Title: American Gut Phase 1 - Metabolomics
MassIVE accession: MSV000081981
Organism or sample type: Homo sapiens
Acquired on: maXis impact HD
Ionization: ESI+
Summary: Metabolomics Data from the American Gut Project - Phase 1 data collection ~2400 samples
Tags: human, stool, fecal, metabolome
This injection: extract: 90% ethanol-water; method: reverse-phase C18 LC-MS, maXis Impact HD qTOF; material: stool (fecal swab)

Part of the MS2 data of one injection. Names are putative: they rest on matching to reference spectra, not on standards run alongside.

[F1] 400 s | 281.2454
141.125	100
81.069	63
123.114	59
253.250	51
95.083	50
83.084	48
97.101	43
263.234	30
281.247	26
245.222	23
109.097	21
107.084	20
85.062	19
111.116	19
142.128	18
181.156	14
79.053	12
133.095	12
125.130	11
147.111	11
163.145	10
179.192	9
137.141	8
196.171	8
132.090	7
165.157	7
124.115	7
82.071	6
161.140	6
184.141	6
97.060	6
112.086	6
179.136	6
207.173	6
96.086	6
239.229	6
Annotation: Composition C18H33O2+; not identified further.
Peak formulas, by exact mass: 281.247 precursor; 263.234 C18H31O+ (loss of H2O); 253.250 C17H33O+ (loss of CO); 245.222 C18H29+ (loss of 2 H2O); 207.173 C14H23O+ (loss of C4H10O); 181.156 C12H21O+ (loss of C6H12O); 141.125 C9H17O+ (loss of C9H16O); 125.130 C9H17+ (loss of C9H16O2); 123.114 C9H15+ (loss of C9H18O2); 111.116 C8H15+ (loss of C10H18O2); 107.084 C8H11+ (loss of C10H22O2); 97.101 C7H13+ (loss of C11H20O2); 95.083 C7H11+ (loss of C11H22O2); 83.084 C6H11+ (loss of C12H22O2); 81.069 C6H9+; 79.053 C6H7+

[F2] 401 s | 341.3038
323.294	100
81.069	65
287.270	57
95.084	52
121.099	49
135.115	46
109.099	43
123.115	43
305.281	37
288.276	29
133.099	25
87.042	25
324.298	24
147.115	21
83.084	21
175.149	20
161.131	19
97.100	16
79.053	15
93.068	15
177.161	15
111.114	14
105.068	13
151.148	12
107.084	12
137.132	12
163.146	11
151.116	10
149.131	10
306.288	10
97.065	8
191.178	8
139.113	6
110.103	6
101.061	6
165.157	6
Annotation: Composition C21H41O3+; not identified further.
Peak formulas, by exact mass: 323.294 C21H39O2+ (loss of H2O); 305.281 C21H37O+ (loss of 2 H2O); 287.270 C21H35+ (loss of 3 H2O); 177.161 C13H21+ (loss of C8H20O3); 163.146 C12H19+ (loss of C9H22O3); 161.131 C12H17+ (loss of C9H24O3); 151.148 C11H19+ (loss of C10H22O3); 149.131 C11H17+ (loss of C10H24O3); 147.115 C11H15+ (loss of C10H26O3); 137.132 C10H17+; 135.115 C10H15+; 133.099 C10H13+; 123.115 C9H15+; 121.099 C9H13+; 109.099 C8H13+; 107.084 C8H11+; 105.068 C8H9+; 97.100 C7H13+; 97.065 C6H9O+; 95.084 C7H11+; 93.068 C7H9+; 87.042 C4H7O2+; 83.084 C6H11+; 81.069 C6H9+; 79.053 C6H7+

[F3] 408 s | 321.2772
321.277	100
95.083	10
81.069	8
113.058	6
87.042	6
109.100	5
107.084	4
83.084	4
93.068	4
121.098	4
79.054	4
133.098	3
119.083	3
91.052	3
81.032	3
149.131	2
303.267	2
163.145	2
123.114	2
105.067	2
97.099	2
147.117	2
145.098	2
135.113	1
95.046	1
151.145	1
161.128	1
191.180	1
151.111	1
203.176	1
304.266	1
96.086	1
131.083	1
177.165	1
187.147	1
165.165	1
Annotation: Composition C21H37O2+; not identified further.
Peak formulas, by exact mass: 321.277 precursor; 303.267 C21H35O+ (loss of H2O); 203.176 C15H23+ (loss of C6H14O2); 163.145 C12H19+ (loss of C9H18O2); 151.145 C11H19+ (loss of C10H18O2); 151.111 C10H15O+ (loss of C11H22O); 149.131 C11H17+ (loss of C10H20O2); 147.117 C11H15+ (loss of C10H22O2); 145.098 C11H13+ (loss of C10H24O2); 131.083 C10H11+ (loss of C11H26O2); 119.083 C9H11+; 113.058 C6H9O2+; 109.100 C8H13+; 107.084 C8H11+; 97.099 C7H13+; 95.083 C7H11+; 93.068 C7H9+; 91.052 C7H7+; 87.042 C4H7O2+; 83.084 C6H11+; 81.069 C6H9+; 81.032 C5H5O+; 79.054 C6H7+

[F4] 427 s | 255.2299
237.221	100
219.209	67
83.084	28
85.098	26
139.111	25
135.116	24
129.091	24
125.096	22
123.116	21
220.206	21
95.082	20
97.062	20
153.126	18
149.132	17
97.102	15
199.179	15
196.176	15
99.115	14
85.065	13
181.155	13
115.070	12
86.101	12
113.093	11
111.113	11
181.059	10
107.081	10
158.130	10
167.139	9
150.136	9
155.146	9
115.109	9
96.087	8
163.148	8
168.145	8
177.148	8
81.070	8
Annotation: Composition C16H31O2+; not identified further.
Peak formulas, by exact mass: 237.221 C16H29O+ (loss of H2O); 219.209 C16H27+ (loss of 2 H2O); 153.126 C10H17O+ (loss of C6H14O); 139.111 C9H15O+ (loss of C7H16O); 135.116 C10H15+ (loss of C6H16O2); 129.091 C7H13O2+ (loss of C9H18); 125.096 C8H13O+ (loss of C8H18O); 123.116 C9H15+ (loss of C7H16O2); 115.109 C7H15O+ (loss of C9H16O); 99.115 C7H15+ (loss of C9H16O2); 97.102 C7H13+ (loss of C9H18O2); 85.065 C5H9O+ (loss of C11H22O); 83.084 C6H11+ (loss of C10H20O2); 81.070 C6H9+ (loss of C10H22O2)

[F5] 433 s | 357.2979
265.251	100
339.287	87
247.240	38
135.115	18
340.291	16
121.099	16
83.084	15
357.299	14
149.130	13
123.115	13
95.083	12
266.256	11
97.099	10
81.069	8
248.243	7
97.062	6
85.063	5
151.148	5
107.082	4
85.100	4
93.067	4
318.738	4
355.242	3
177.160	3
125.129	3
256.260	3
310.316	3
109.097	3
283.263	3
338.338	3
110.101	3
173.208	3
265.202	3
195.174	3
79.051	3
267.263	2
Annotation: Lipid MG 18:1 (C21H40O4, [M+H]+), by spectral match. Double-bond position and branching are not determined. (monoacylglycerol).
Peak formulas, by exact mass: 357.299 precursor; 339.287 C21H39O3+ (loss of H2O); 265.251 C18H33O+ (loss of C3H8O3); 247.240 C18H31+ (loss of C3H10O4); 195.174 C13H23O+ (loss of C8H18O3); 177.160 C13H21+ (loss of C8H20O4); 151.148 C11H19+; 149.130 C11H17+; 135.115 C10H15+; 123.115 C9H15+; 121.099 C9H13+; 97.099 C7H13+; 95.083 C7H11+; 85.100 C6H13+; 85.063 C5H9O+; 83.084 C6H11+; 81.069 C6H9+

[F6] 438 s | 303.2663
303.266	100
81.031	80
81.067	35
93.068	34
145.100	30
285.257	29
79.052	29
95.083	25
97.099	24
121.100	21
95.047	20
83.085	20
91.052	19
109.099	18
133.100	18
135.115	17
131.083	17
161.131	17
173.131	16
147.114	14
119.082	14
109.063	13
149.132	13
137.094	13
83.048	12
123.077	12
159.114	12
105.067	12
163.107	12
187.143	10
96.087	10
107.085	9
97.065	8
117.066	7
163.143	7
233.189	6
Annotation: Composition C21H35O+; not identified further.
Peak formulas, by exact mass: 303.266 precursor; 285.257 C21H33+ (loss of H2O); 233.189 C16H25O+ (loss of C5H10); 173.131 C13H17+ (loss of C8H18O); 161.131 C12H17+ (loss of C9H18O); 159.114 C12H15+ (loss of C9H20O); 149.132 C11H17+ (loss of C10H18O); 147.114 C11H15+ (loss of C10H20O); 145.100 C11H13+ (loss of C10H22O); 137.094 C9H13O+ (loss of C12H22); 135.115 C10H15+ (loss of C11H20O); 133.100 C10H13+ (loss of C11H22O); 131.083 C10H11+ (loss of C11H24O); 121.100 C9H13+ (loss of C12H22O); 109.099 C8H13+ (loss of C13H22O); 109.063 C7H9O+ (loss of C14H26); 107.085 C8H11+ (loss of C13H24O); 105.067 C8H9+ (loss of C13H26O); 97.099 C7H13+; 97.065 C6H9O+; 95.083 C7H11+; 95.047 C6H7O+; 93.068 C7H9+; 91.052 C7H7+; 83.085 C6H11+; 83.048 C5H7O+; 81.031 C5H5O+; 79.052 C6H7+
Ranked candidates for C21H34O [M+H]+: 2-[(8Z,11Z)-heptadeca-8,11-dienyl]furan, CCCCCC=CCC=CCCCCCCCc1ccco1: 0.11; other: 0.89

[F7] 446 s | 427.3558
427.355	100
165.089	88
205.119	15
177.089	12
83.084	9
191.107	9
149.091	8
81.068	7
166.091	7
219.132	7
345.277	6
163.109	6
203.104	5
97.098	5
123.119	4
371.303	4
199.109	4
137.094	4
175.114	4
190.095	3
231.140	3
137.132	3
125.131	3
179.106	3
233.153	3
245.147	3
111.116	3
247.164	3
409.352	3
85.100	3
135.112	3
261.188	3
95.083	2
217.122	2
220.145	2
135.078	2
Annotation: Composition C29H47O2+; not identified further. Likely class: Prenol lipids.
Peak formulas, by exact mass: 427.355 precursor; 345.277 C23H37O2+ (loss of C6H10); 205.119 C13H17O2+; 203.104 C13H15O2+; 199.109 C14H15O+; 191.107 C12H15O2+; 177.089 C11H13O2+; 165.089 C10H13O2+; 163.109 C11H15O+; 137.094 C9H13O+; 83.084 C6H11+; 81.068 C6H9+
Ranked candidates for C29H46O2 [M+H]+: CC(C)=CCCC(C)=CCCC(C)CCCC1(C)CCc2c(C)c(O)c(C)c(C)c2O1: 0.34; other: 0.66

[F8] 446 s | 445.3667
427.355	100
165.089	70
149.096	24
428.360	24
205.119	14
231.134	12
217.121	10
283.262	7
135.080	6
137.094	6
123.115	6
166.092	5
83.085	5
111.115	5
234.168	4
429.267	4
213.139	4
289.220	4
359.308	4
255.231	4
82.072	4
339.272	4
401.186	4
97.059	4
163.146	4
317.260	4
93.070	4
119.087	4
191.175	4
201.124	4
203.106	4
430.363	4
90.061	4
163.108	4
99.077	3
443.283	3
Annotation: Composition C29H49O3+; not identified further. Likely class: Prenol lipids.
Peak formulas, by exact mass: 427.355 C29H47O2+ (loss of H2O); 283.262 C18H35O2+ (loss of C11H14O); 255.231 C16H31O2+ (loss of C13H18O); 231.134 C15H19O2+; 217.121 C14H17O2+; 205.119 C13H17O2+; 165.089 C10H13O2+; 149.096 C10H13O+; 137.094 C9H13O+; 135.080 C9H11O+; 123.115 C9H15+; 111.115 C8H15+; 83.085 C6H11+

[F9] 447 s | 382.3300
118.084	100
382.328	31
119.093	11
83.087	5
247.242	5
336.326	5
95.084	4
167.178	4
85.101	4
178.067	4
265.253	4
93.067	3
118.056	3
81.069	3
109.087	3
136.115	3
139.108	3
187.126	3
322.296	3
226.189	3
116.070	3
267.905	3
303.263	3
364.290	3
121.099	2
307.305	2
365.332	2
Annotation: Ion C23H44NO3+, likely [M+H]+ of C23H43NO3; structure open. Likely class: Carboxylic acids and derivatives.
Peak formulas, by exact mass: 382.328 precursor; 336.326 C22H42NO+ (loss of CH2O2); 118.084 C5H12NO2+; 95.084 C7H11+

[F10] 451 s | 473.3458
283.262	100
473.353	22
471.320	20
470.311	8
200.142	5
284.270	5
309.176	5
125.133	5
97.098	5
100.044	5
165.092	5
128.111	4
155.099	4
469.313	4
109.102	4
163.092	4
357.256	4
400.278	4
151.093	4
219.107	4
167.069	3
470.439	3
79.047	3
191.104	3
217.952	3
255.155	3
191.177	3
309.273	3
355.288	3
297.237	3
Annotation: Composition C26H49O7+; not identified further. Another ion of the same compound would help confirm this.
Peak formulas, by exact mass: 283.262 C18H35O2+ (loss of C8H14O5)

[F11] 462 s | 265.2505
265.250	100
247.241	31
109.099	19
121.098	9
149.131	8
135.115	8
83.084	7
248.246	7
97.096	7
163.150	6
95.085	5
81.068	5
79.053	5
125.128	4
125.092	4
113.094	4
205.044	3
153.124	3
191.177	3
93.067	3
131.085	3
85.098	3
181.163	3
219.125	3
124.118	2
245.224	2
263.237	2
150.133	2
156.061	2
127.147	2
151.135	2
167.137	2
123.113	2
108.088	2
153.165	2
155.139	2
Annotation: Composition C18H33O+; not identified further.
Peak formulas, by exact mass: 265.250 precursor; 247.241 C18H31+ (loss of H2O); 191.177 C14H23+ (loss of C4H10O); 153.124 C10H17O+ (loss of C8H16); 149.131 C11H17+ (loss of C7H16O); 135.115 C10H15+ (loss of C8H18O); 127.147 C9H19+ (loss of C9H14O); 113.094 C7H13O+ (loss of C11H20); 109.099 C8H13+ (loss of C10H20O); 95.085 C7H11+ (loss of C11H22O); 93.067 C7H9+ (loss of C11H24O); 83.084 C6H11+ (loss of C12H22O); 81.068 C6H9+ (loss of C12H24O); 79.053 C6H7+ (loss of C12H26O)

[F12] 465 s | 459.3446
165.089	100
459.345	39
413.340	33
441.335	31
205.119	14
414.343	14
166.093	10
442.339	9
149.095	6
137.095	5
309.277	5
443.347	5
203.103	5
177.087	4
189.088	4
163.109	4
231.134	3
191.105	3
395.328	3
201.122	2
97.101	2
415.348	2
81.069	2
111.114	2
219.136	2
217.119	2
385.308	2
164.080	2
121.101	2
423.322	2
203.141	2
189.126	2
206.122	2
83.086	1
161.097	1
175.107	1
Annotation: Composition C29H47O4+; not identified further. Likely class: Prenol lipids.
Peak formulas, by exact mass: 459.345 precursor; 441.335 C29H45O3+ (loss of H2O); 413.340 C28H45O2+ (loss of CH2O2); 309.277 C20H37O2+ (loss of C9H10O2); 205.119 C13H17O2+; 203.103 C13H15O2+; 165.089 C10H13O2+; 149.095 C10H13O+; 137.095 C9H13O+

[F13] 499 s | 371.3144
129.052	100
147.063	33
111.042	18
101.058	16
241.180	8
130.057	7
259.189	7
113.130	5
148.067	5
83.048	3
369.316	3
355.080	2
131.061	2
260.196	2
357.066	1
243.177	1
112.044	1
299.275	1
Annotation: [M+H]+ of C22H42O4. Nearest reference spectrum Di(2-ethylhexyl) adipate, C(C)C(CCCC)COC(=O)CCCCC(=O)OCC(CC)CCCC; the fit is partial, so an isomer is as likely. Belongs to Fatty Acyls.
Peak formulas, by exact mass: 259.189 C14H27O4+ (loss of C8H16); 241.180 C14H25O3+ (loss of C8H18O); 147.063 C6H11O4+; 129.052 C6H9O3+; 111.042 C6H7O2+; 101.058 C5H9O2+; 83.048 C5H7O+

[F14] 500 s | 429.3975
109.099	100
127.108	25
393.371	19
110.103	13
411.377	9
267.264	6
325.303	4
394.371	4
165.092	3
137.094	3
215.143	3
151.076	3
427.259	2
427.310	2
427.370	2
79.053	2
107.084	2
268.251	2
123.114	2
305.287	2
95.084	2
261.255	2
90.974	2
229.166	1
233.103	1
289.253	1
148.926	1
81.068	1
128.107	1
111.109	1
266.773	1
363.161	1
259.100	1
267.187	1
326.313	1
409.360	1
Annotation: Ion C26H53O4+, likely [M+H]+ of C26H52O4; structure open. Likely class: Fatty Acyls.
Peak formulas, by exact mass: 411.377 C26H51O3+ (loss of H2O); 393.371 C26H49O2+ (loss of 2 H2O); 267.264 C18H35O+ (loss of C8H18O3); 109.099 C8H13+

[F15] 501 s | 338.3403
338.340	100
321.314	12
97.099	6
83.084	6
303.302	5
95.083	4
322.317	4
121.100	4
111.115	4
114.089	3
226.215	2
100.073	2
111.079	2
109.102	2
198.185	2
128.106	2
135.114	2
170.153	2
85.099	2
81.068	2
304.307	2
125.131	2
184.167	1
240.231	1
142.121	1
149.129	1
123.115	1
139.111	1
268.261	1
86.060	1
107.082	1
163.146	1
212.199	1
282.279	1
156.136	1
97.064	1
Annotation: Ion C22H44NO+, likely [M+H]+ of C22H43NO; structure open. Likely class: Fatty Acyls.
Peak formulas, by exact mass: 338.340 precursor; 321.314 C22H41O+ (loss of NH3); 303.302 C22H39+ (loss of H2O + NH3); 282.279 C18H36NO+ (loss of C4H8); 268.261 C17H34NO+ (loss of C5H10); 240.231 C15H30NO+ (loss of C7H14); 226.215 C14H28NO+ (loss of C8H16); 212.199 C13H26NO+ (loss of C9H18); 198.185 C12H24NO+ (loss of C10H20); 184.167 C11H22NO+ (loss of C11H22); 170.153 C10H20NO+ (loss of C12H24); 163.146 C12H19+ (loss of C10H25NO); 156.136 C9H18NO+ (loss of C13H26); 142.121 C8H16NO+ (loss of C14H28); 139.111 C9H15O+ (loss of C13H29N); 135.114 C10H15+; 128.106 C7H14NO+; 125.131 C9H17+; 123.115 C9H15+; 121.100 C9H13+; 114.089 C6H12NO+; 111.115 C8H15+; 111.079 C7H11O+; 109.102 C8H13+; 100.073 C5H10NO+; 97.099 C7H13+; 97.064 C6H9O+; 86.060 C4H8NO+; 83.084 C6H11+; 81.068 C6H9+

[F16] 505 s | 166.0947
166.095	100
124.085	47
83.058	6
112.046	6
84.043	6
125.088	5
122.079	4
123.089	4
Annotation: Ion C8H12N3O+, likely [M+H]+ of C8H11N3O; structure open. Likely class: Organonitrogen compounds.
Peak formulas, by exact mass: 166.095 precursor; 124.085 C6H10N3+ (loss of C2H2O); 84.043 C4H6NO+ (loss of C4H6N2); 83.058 C4H7N2+ (loss of C4H5NO)
Ranked candidates for C8H11N3O [M+H]+: N-(4,6-dimethylpyrimidin-2-yl)acetamide, CC(=O)Nc1nc(C)cc(C)n1: 0.05; N-(2,5-dimethylpyrimidin-4-yl)acetamide, CC(=O)Nc1nc(C)ncc1C (in silico): 0.05; other: 0.90

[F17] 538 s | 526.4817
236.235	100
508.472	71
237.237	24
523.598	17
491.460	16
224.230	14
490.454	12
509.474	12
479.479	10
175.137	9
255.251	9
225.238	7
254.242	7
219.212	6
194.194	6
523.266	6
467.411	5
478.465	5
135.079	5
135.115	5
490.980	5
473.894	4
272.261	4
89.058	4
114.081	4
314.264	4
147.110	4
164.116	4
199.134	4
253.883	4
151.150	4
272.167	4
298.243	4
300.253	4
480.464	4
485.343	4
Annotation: Composition C32H64NO4+; not identified further.
Peak formulas, by exact mass: 508.472 C32H62NO3+ (loss of H2O); 490.454 C32H60NO2+ (loss of 2 H2O); 236.235 C16H30N+; 135.115 C10H15+; 135.079 C9H11O+

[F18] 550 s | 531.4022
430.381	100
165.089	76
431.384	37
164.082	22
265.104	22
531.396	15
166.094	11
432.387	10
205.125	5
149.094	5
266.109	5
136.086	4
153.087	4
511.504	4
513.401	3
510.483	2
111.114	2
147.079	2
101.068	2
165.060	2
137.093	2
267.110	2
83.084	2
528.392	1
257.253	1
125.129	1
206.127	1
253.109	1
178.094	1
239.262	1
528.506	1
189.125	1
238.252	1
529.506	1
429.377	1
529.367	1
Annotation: [M+H]+ of C33H54O5: vitamin e succinate, Cc1c(C)c2c(c(C)c1OC(=O)CCC(=O)O)CCC(C)(CCCC(C)CCCC(C)CCCC(C)C)O2, or an isomer much like it. Likely class: Prenol lipids.
Peak formulas, by exact mass: 531.396 precursor; 265.104 C14H17O5+; 165.089 C10H13O2+; 149.094 C10H13O+
Ranked candidates for C33H54O5 [M+H]+: vitamin e succinate, Cc1c(C)c2c(c(C)c1OC(=O)CCC(=O)O)CCC(C)(CCCC(C)CCCC(C)CCCC(C)C)O2: 0.91; other: 0.09

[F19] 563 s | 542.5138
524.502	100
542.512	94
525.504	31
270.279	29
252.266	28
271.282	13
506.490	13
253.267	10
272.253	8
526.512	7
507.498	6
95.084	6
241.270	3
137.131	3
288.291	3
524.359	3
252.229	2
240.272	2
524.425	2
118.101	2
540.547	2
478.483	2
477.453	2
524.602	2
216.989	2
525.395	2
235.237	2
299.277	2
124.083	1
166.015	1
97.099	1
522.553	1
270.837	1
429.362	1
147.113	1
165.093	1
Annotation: Ion C33H68NO4+, likely [M+H]+ of C33H67NO4; structure open. Likely class: Sphingolipids.
Peak formulas, by exact mass: 542.512 precursor; 524.502 C33H66NO3+ (loss of H2O); 506.490 C33H64NO2+ (loss of 2 H2O); 270.279 C17H36NO+; 252.266 C17H34N+; 95.084 C7H11+
